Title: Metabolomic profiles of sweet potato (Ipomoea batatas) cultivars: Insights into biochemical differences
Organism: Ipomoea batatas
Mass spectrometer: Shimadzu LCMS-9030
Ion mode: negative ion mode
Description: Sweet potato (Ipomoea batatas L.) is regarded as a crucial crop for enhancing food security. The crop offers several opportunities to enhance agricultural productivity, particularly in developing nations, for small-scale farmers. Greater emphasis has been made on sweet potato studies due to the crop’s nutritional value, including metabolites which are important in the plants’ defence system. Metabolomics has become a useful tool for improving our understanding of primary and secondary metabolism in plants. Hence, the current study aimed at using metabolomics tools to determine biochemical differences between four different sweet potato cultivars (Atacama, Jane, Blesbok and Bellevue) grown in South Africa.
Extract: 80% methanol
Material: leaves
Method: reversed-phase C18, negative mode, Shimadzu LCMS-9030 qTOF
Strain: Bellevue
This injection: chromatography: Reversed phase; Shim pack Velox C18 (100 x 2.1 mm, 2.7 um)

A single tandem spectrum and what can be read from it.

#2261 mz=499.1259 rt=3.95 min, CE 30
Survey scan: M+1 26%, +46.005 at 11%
strong (>30%): 173.0452 [C7H9O5-] 191.0562 [C7H11O6-]
medium (5-30%): 135.0452 [C8H7O2-] 161.0248 [C9H5O3-] 163.0403 [C9H7O3-] 179.0351 [C9H7O4-] 337.0963 353.0895
weak (<5%): 119.0484 155.0347 [C7H7O4-]
Result: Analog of 3,4-di-O-caffeoylquinic acid (O=C(C=Cc1ccc(O)c(O)c1)OC1CC(O)(C(=O)O)CC(O)C1OC(=O)C=Cc1ccc(O)c(O)c1); mass difference -15.9949, -O. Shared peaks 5, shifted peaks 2. That gives C25H24O11 ([M-H]-). The link is tentative.
